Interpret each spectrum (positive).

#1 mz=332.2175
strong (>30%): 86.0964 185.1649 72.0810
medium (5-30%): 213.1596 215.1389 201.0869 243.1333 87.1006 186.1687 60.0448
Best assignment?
Main product ions: 185.1649 C10H21N2O+, 86.0964 C5H12N+. Likely formula C15H29N3O5 ([M+H]+, ion C15H30N3O5+). (p = 0.98). It comes off at 43 s.
Ranked candidates for C15H29N3O5 [M+H]+: Leu-Val-Thr, CC(C)CC(N)C(=O)NC(C(=O)NC(C(=O)O)C(C)O)C(C)C, p=9%; Ile-Val-Thr, CCC(C)C(N)C(=O)NC(C(=O)NC(C(=O)O)C(C)O)C(C)C, p=3%; other, p=88%

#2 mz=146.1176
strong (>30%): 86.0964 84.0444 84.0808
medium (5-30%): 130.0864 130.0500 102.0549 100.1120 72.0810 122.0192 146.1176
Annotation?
Peaks explained: 86.0964 C5H12N+, 84.0808 C5H10N+, 84.0444 C4H6NO+. Composition C7H16NO2+; not identified further. Class: Carboxylic acids and derivatives. (p = 1.00). It comes off at 48 s.

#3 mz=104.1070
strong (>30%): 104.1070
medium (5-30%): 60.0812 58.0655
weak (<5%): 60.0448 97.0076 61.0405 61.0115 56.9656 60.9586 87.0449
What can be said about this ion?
Fragment formulas: 60.0812 C3H10N+, 58.0655 C3H8N+. Choline, C[N+](C)(C)CCO; C5H14NO, [M]+. No standard was run. Class: Organonitrogen compounds. (p = 0.95). It comes off at 50 s.
Ranked candidates for C5H14NO [M]+: Choline, C[N+](C)(C)CCO, p=95%; other, p=5%

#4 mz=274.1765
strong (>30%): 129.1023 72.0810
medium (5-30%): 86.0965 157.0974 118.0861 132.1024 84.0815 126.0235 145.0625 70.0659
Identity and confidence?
Peaks explained: 129.1023 C6H13N2O+, 86.0965 C5H12N+, 72.0810 C4H10N+. Likely formula C12H23N3O4 ([M+H]+, ion C12H24N3O4+). Class: Carboxylic acids and derivatives. (p = 1.00). It comes off at 52 s.

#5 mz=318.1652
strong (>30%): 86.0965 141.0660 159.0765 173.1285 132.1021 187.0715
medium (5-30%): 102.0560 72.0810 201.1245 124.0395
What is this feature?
Assigned ions: 173.1285 C8H17N2O2+, 159.0765 C6H11N2O3+, 141.0660 C6H9N2O2+, 86.0965 C5H12N+. Likely formula C13H23N3O6 ([M+H]+, ion C13H24N3O6+). (p = 1.00). It comes off at 55 s.

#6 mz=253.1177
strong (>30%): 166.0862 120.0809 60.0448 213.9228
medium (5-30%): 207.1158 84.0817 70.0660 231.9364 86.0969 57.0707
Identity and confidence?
Assigned ions: 166.0862 C9H12NO2+, 120.0809 C8H10N+, 60.0448 C2H6NO+. C12H16N2O4, [M+H]+: Ser-phe or an isomer (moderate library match). NC(CO)C(=O)NC(Cc1ccccc1)C(=O)O. Class: Organic acids and derivatives > Carboxylic acids and derivatives. It comes off at 55 s.

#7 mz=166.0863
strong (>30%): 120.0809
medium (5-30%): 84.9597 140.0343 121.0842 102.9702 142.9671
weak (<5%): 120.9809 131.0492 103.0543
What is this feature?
Composition C9H12NO2+; not identified further. Possibly formed in the source. (p = 1.00). It comes off at 56 s.

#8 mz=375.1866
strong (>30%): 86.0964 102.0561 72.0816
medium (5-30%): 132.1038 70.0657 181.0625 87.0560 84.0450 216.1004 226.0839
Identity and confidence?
Assigned ions: 102.0561 C4H8NO2+, 86.0964 C5H12N+. Likely formula C15H26N4O7 ([M+H]+, ion C15H27N4O7+). (p = 0.95). It comes off at 59 s.
Ranked candidates for C15H26N4O7 [M+H]+: Asn-Glu-Ile, CCC(C)C(NC(=O)C(CCC(=O)O)NC(=O)C(N)CC(N)=O)C(=O)O, p=9%; Asn-Glu-Leu, CC(C)CC(NC(=O)C(CCC(=O)O)NC(=O)C(N)CC(N)=O)C(=O)O, p=6%; other, p=85%

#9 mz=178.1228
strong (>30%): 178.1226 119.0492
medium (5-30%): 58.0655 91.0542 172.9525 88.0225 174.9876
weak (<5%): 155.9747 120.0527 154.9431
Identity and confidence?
Main product ions: 119.0492 C8H7O+, 91.0542 C7H7+, 58.0655 C3H8N+. Composition C11H16NO+; not identified further. Class: Benzene and substituted derivatives. (p = 0.99). It comes off at 61 s.
Ranked candidates for C11H16NO [M]+: (2-formylphenyl)methyl-trimethylazanium, C[N+](C)(C)Cc1ccccc1C=O, p=28%; (3-formylphenyl)methyl-trimethylazanium, C[N+](C)(C)Cc1cccc(C=O)c1, p=22%; trimethyl(phenacyl)azanium, C[N+](C)(C)CC(=O)c1ccccc1, p=10%; other, p=40%

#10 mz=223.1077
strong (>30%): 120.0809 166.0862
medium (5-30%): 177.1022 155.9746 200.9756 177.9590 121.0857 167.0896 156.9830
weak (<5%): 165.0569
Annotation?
Losses: CH2O2 (formic acid (or H2O + CO)) to 177.1022. Diagnostic: 120.0809 phenylalanine immonium. C11H14N2O3, seen as [M+H]+. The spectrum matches Glycyl-L-phenylalanine, NCC(=O)NC(Cc1ccccc1)C(=O)O (MSI level 2). Class: Organic acids and derivatives > Carboxylic acids and derivatives. It comes off at 65 s.

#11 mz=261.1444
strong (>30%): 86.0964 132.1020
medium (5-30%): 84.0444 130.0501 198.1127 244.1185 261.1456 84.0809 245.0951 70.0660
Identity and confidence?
[M+H]+ of C11H20N2O5. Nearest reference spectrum gamma-Glutamylleucine, CC(C)CC(N=C(O)CCC(N)C(=O)O)C(=O)O; the fit is partial, so an isomer is as likely. Compound class: Organic acids and derivatives / Carboxylic acids and derivatives. It comes off at 67 s.

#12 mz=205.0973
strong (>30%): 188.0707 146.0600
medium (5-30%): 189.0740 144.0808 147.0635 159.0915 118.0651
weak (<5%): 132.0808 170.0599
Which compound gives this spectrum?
Losses: H3N (ammonia) to 188.0707. Level 2: Tryptophan | C11H12N2O2 | [M+H]+ | NC(Cc1c[nH]c2ccccc12)C(=O)O The isomer O=C(O)CNCc1c[nH]c2ccccc12 fits about as well. Compound class: Organoheterocyclic compounds > Indoles and derivatives. It comes off at 68 s.

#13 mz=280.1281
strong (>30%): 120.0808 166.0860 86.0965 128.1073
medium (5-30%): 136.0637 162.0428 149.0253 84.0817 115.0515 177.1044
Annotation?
Assigned ions: 166.0860 C9H12NO2+, 128.1073 C7H14NO+, 120.0808 C8H10N+, 86.0965 C5H12N+, 84.0817 C5H10N+. Likely formula C13H17N3O4 ([M+H]+, ion C13H18N3O4+). Class: Carboxylic acids and derivatives. (p = 0.99). It comes off at 71 s.
Ranked candidates for C13H17N3O4 [M+H]+: Gly-Gly-Phe, NCC(=O)NCC(=O)NC(Cc1ccccc1)C(=O)O, p=24%; other, p=76%

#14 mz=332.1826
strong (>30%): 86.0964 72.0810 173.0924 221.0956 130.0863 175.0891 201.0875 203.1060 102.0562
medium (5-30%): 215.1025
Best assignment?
Main product ions: 173.0924 C7H13N2O3+, 86.0964 C5H12N+, 72.0810 C4H10N+. Likely formula C14H25N3O6 ([M+H]+, ion C14H26N3O6+). (p = 0.98). It comes off at 74 s.

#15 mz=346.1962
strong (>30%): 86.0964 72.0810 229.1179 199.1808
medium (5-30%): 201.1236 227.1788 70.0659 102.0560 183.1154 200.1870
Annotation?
Fragment formulas: 86.0964 C5H12N+, 72.0810 C4H10N+. Likely formula C15H27N3O6 ([M+H]+, ion C15H28N3O6+). (p = 0.98). It comes off at 86 s.

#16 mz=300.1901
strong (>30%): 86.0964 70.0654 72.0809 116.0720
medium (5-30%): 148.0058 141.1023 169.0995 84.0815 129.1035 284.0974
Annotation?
Fragments: 141.1023 C7H13N2O+, 86.0964 C5H12N+, 84.0815 C5H10N+, 72.0809 C4H10N+, 70.0654 C4H8N+. Likely formula C14H25N3O4 ([M+H]+, ion C14H26N3O4+). Class: Carboxylic acids and derivatives. (p = 0.97). It comes off at 90 s.
Ranked candidates for C14H25N3O4 [M+H]+: Ala-Ile-Pro, CCC(C)C(NC(=O)C(C)N)C(=O)N1CCCC1C(=O)O, p=17%; Ile-Ala-Pro, CCC(C)C(N)C(=O)NC(C)C(=O)N1CCCC1C(=O)O, p=7%; Leu-Ala-Pro, CC(C)CC(N)C(=O)NC(C)C(=O)N1CCCC1C(=O)O, p=6%; other, p=70%

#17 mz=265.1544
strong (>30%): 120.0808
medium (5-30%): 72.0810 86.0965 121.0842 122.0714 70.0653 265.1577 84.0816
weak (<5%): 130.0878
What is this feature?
Marker ions: 120.0808 phenylalanine immonium, 72.0810 valine immonium. Putatively Phenylalanylvaline (C14H20N2O3, [M+H]+): CC(C)C(NC(=O)C(N)Cc1ccccc1)C(=O)O. Belongs to Organic acids and derivatives > Carboxylic acids and derivatives. It comes off at 90 s.

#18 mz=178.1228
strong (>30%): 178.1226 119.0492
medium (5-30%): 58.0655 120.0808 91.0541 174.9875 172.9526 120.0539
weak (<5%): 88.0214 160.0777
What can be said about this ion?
Main product ions: 120.0808 C8H10N+, 119.0492 C8H7O+, 91.0541 C7H7+, 58.0655 C3H8N+. Composition C11H16NO+; not identified further. (p = 1.00). It comes off at 93 s.
Ranked candidates for C11H16NO [M]+: (3-formylphenyl)methyl-trimethylazanium, C[N+](C)(C)Cc1cccc(C=O)c1, p=27%; (2-formylphenyl)methyl-trimethylazanium, C[N+](C)(C)Cc1ccccc1C=O, p=27%; trimethyl(phenacyl)azanium, C[N+](C)(C)CC(=O)c1ccccc1, p=16%; (4-formylphenyl)methyl-trimethylazanium, C[N+](C)(C)Cc1ccc(C=O)cc1, p=4%; other, p=26%

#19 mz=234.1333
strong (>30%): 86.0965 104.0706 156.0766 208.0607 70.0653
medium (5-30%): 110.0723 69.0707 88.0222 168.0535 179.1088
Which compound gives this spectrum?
Fragment formulas: 104.0706 C4H10NO2+, 86.0965 C5H12N+, 70.0653 C4H8N+. Likely formula C10H19NO5 ([M+H]+, ion C10H20NO5+). Class: Carboxylic acids and derivatives. (p = 0.91). It comes off at 93 s.
Ranked candidates for C10H19NO5 [M+H]+: Methyl pantothenate, COC(=O)CCNC(=O)C(O)C(C)(C)CO, p=54%; CC(CC(=O)O)NC(=O)C(O)C(C)(C)CO, p=3%; other, p=43%

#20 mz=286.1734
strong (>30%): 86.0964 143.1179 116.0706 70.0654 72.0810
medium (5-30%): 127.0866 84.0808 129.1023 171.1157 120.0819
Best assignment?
Fragments: 143.1179 C7H15N2O+, 116.0706 C5H10NO2+, 86.0964 C5H12N+. Likely formula C13H23N3O4 ([M+H]+, ion C13H24N3O4+). Class: Carboxylic acids and derivatives. (p = 0.96). It comes off at 97 s.
Ranked candidates for C13H23N3O4 [M+H]+: Gly-Ile-Pro, CCC(C)C(NC(=O)CN)C(=O)N1CCCC1C(=O)O, p=33%; CC(C)CC(N)C(=O)NCC(=O)N1CCCC1C(=O)O, p=4%; Gly-Leu-Pro, CC(C)CC(NC(=O)CN)C(=O)N1CCCC1C(=O)O, p=4%; other, p=59%

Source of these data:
Source: Mus musculus
Instrument: Q-Exactive
Preparation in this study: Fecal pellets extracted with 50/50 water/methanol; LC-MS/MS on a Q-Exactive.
Run details: latitude and longitude as deposited: 32.84 N, 117.26 W; cage: 12; genotype: LDLR knockout; time: collection 6; extract: 50/50 water/methanol; dose: 4 weeks; setting: On counter; medium: high-fat diet; treatment: room air control; material: feces
Project: Mouse Fecal Metabolites
